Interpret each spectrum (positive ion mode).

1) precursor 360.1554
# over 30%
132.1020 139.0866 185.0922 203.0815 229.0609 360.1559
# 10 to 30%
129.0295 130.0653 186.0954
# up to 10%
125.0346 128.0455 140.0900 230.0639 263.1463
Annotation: Likely formula C18H21N3O5 ([M+H]+, ion C18H22N3O5+). (p = 0.80). RT 1.8 min.
Annotated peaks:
  125.0346 C5H5N2O2+
  128.0455 C4H6N3O2+
  129.0295 C4H5N2O3+
  130.0653 C9H8N+
  132.1020 C6H14NO2+
  139.0866 C7H11N2O+
  185.0922 C8H13N2O3+
  203.0815 C11H11N2O2+
  229.0609 C12H9N2O3+
  360.1559 precursor

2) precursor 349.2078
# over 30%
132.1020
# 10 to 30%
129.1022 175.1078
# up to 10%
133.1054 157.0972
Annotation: The ion is C14H29N4O6+. (p = 0.99). RT 1.9 min.
Chance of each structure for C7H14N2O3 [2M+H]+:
  CC(C)CC(NC(N)=O)C(=O)O: 0.30
  2-(carbamoylamino)-3-methylpentanoic acid, CCC(C)C(NC(N)=O)C(=O)O: 0.13
  none of these: 0.57
Annotated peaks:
  129.1022 C6H13N2O+
  132.1020 C6H14NO2+
  175.1078 C7H15N2O3+

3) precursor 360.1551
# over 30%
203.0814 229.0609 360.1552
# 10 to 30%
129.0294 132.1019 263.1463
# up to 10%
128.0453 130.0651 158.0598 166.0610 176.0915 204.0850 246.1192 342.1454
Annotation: Likely formula C18H21N3O5 ([M+H]+, ion C18H22N3O5+). (p = 0.96). RT 1.9 min.
Annotated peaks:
  128.0453 C4H6N3O2+
  129.0294 C4H5N2O3+
  130.0651 C9H8N+
  132.1019 C6H14NO2+
  158.0598 C10H8NO+
  166.0610 C7H8N3O2+
  176.0915 C7H14NO4+
  203.0814 C11H11N2O2+
  229.0609 C12H9N2O3+
  342.1454 C18H20N3O4+ (H2O lost)
  360.1552 precursor

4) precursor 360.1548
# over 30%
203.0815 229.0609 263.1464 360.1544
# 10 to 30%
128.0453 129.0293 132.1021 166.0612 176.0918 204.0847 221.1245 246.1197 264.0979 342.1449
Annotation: Likely formula C18H21N3O5 ([M+H]+, ion C18H22N3O5+). (p = 0.96). RT 2.0 min.
Annotated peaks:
  128.0453 C4H6N3O2+
  129.0293 C4H5N2O3+
  132.1021 C6H14NO2+
  166.0612 C7H8N3O2+
  176.0918 C7H14NO4+
  203.0815 C11H11N2O2+
  229.0609 C12H9N2O3+
  264.0979 C12H14N3O4+ (C6H8O lost)
  342.1449 C18H20N3O4+ (H2O lost)
  360.1544 precursor

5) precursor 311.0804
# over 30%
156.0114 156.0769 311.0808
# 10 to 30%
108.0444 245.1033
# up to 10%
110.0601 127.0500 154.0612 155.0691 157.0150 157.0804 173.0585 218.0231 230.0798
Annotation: Level 2: Sulfadimethoxine | C12H14N4O4S | [M+H]+ | COc1cc(NS(=O)(=O)c2ccc(N)cc2)nc(OC)n1 Ambiguous: Sulfadoxine (COc1ncnc(NS(=O)(=O)c2ccc(N)cc2)c1OC) fits too. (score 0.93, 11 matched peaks). RT 3.8 min.
Annotated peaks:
  108.0444 C6H6NO+
  110.0601 C6H8NO+
  127.0500 C5H7N2O2+
  154.0612 C6H8N3O2+
  156.0114 C6H6NO2S+
  156.0769 C6H10N3O2+
  218.0231 C6H8N3O4S+ (C6H7N lost)
  245.1033 C12H13N4O2+ (H2O2S lost)
  311.0808 precursor

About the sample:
Sample origin: Mus musculus
MS platform: Q Exactive
Sample metadata: method: Q Exactive, C18 reverse phase, ESI positive, data-dependent MS/MS; extract: methanol-water (1:1), C18 fractions; material: primary neuronal culture
Study: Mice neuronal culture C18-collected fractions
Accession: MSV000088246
